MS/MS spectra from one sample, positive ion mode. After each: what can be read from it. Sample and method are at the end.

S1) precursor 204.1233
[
84.0809	15 "C5H10N+"
85.0284	100 "C4H5O2+"
86.0302	7
112.1140	10
204.1237	33 "precursor"
]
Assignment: Ion formula C9H18NO4+; adduct and structure open. (p = 1.00). It comes off at 0.3 min.

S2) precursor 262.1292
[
79.0546	11 "C6H7+"
84.0829	6
85.0277	100 "C4H5O2+"
90.0545	27 "C3H8NO2+"
110.0323	6
121.0336	6
129.0782	12
132.0749	23
137.0471	22 "C7H7NO2+•"
144.1004	7
149.9637	6
163.9966	7
188.0944	8
203.0562	8 "C8H11O6+ (loss of C3H9N)"
204.1270	6
212.0204	7
216.0397	7
262.1317	12
]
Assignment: Fragments are those of a acylcarnitine. Mass fits CAR 4:1;O2, C11H19NO6, as [M+H]+. It comes off at 0.5 min.

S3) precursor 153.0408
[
79.0528	8
81.0086	7 "C3HN2O+ (loss of C2H4N2O)"
81.0313	8
82.0141	6
82.0427	19
95.0599	11
106.0019	12
109.0546	9
110.0357	100 "C4H4N3O+ (loss of HNCO)"
111.0324	10
126.0215	7
128.9862	6
129.0229	8
135.0302	13 "C5H3N4O+ (loss of H2O)"
150.9729	6
153.0415	52 "precursor"
]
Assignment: C5H5N4O2+; most likely C5H4N4O2 as [M+H]+. No structure assigned. (p = 0.96). It comes off at 0.5 min.
Chance of each structure for C5H4N4O2 [M+H]+: Oxypurinol, O=c1nc2[nH][nH]cc-2c(=O)[nH]1, p=0.19 | 1-hydroxy-7H-purin-8-one, O=c1nc2ncn(O)cc-2[nH]1, p=0.10 | 3-hydroxy-7H-purin-6-one, O=c1ncn(O)c2nc[nH]c12, p=0.07 | something else, p=0.64

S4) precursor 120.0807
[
75.0649	4
77.0392	21 "C6H5+ (loss of C2H5N)"
78.0341	3 "C5H4N+ (loss of C3H6)"
80.0480	7
91.0549	11 "C7H7+ (loss of CH3N)"
92.0242	9
93.0692	25 "C7H9+ (loss of HCN)"
95.0497	6
102.0491	7
103.0537	63 "C8H7+ (loss of NH3)"
104.0088	4
104.0613	5
105.0448	43
106.0488	3
120.0811	100 "precursor"
]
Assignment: Ion formula C8H10N+; adduct and structure open. Possibly formed in the source. (p = 1.00). It comes off at 0.7 min.

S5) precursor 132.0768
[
87.0547	12 "C3H7N2O+ (loss of CH3NO)"
87.0793	9
90.0549	100 "C3H8NO2+ (loss of CH2N2)"
114.0663	9 "C4H8N3O+ (loss of H2O)"
115.0503	4 "C4H7N2O2+ (loss of NH3)"
132.0767	79 "precursor"
]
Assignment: [M+H]+, C4H9N3O2, CN(CC(=O)O)C(=N)N, Creatine [level 2]. It comes off at 0.3 min.

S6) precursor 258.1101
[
80.0512	12
86.0958	100 "C5H12N+"
90.0544	37 "C3H8NO2+"
98.9836	23 "H4O4P+"
104.1075	51 "C5H14NO+"
116.9958	8
123.0567	22
125.0000	93 "C2H6O4P+"
132.0801	26
132.1047	12
134.0422	11
137.0476	13 "C7H7NO2+•"
151.0161	9
156.9702	14
174.9836	9
184.0739	25 "C5H15NO4P+ (loss of C3H6O2)"
215.0949	10
258.1108	9 "precursor"
]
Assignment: Ion formula C8H21NO6P+; adduct and structure open. (p = 1.00). It comes off at 0.5 min.

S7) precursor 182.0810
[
79.0546	7
91.0541	100 "C7H7+ (loss of C2H5NO3)"
91.0839	7
95.0498	76 "C6H7O+ (loss of C3H5NO2)"
98.9819	9
108.0527	8
118.0637	7
119.0487	36 "C8H7O+ (loss of CH5NO2)"
123.0439	69 "C7H7O2+ (loss of C2H5NO)"
125.0015	28
133.0252	7
136.0754	75 "C8H10NO+ (loss of CH2O2)"
144.1016	7
147.0438	14 "C9H7O2+ (loss of H2O + NH3)"
150.0569	7
150.0904	7
153.0075	6
174.9857	8
]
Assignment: [M+H]+ of C9H11NO3. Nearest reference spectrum Tyrosine, NC(Cc1ccc(O)cc1)C(=O)O; the fit is partial, so an isomer is as likely. It comes off at 0.5 min.

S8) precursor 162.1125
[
85.0284	30 "C4H5O2+ (loss of C3H11NO)"
102.0915	24 "C5H12NO+ (loss of C2H4O2)"
103.0392	37 "C4H7O3+ (loss of C3H9N)"
162.1127	100 "precursor"
]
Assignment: Ion formula C7H16NO3+; adduct and structure open. (p = 1.00). It comes off at 0.3 min.

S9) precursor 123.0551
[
78.0344	8 "C5H4N+ (loss of CH3NO)"
80.0491	87 "C5H6N+ (loss of HNCO)"
96.0446	16 "C5H6NO+ (loss of HCN)"
123.0550	100 "precursor"
]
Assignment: Ion formula C6H7N2O+; adduct and structure open. (p = 1.00). It comes off at 0.9 min.

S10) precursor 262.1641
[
83.0587	7
84.0813	8 "C5H10N+"
85.0277	100 "C4H5O2+"
85.0657	7 "C5H9O+"
90.0543	8 "C3H8NO2+"
98.9834	7
111.0412	9
114.0276	6
120.0844	9
132.0775	35
136.0613	6 "C4H10NO4+"
137.0450	11 "C4H9O5+"
144.1022	14 "C7H14NO2+"
145.0495	7 "C6H9O4+"
156.9772	8
203.0572	8
245.2222	7
262.1673	14 "precursor"
]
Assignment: acylcarnitine; CAR 5:0;O; C12H23NO5; [M+H]+. It comes off at 0.6 min.

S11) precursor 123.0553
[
78.0343	11 "C5H4N+ (loss of CH3NO)"
80.0493	54 "C5H6N+ (loss of HNCO)"
96.0444	12 "C5H6NO+ (loss of HCN)"
123.0553	100 "precursor"
]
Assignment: Ion formula C6H7N2O+; adduct and structure open. (p = 1.00). It comes off at 0.4 min.

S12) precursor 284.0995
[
84.0444	4 "C4H6NO+"
110.0345	14 "C4H4N3O+"
128.0465	8
135.0298	23
152.0574	100 "C5H6N5O+"
153.0405	30 "C5H5N4O2+"
153.0617	7
170.9150	5
]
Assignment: C10H14N5O5+; most likely C10H13N5O5 as [M+H]+. No structure assigned. (p = 0.97). It comes off at 0.6 min.
Chance of each structure for C10H13N5O5 [M+H]+: Guanosine, Nc1nc2c(ncn2C2OC(CO)C(O)C2O)c(=O)[nH]1, p=0.42 | something else, p=0.58

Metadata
Organism: Mus musculus
Instrument: maXis
Material: heart tissue
Health: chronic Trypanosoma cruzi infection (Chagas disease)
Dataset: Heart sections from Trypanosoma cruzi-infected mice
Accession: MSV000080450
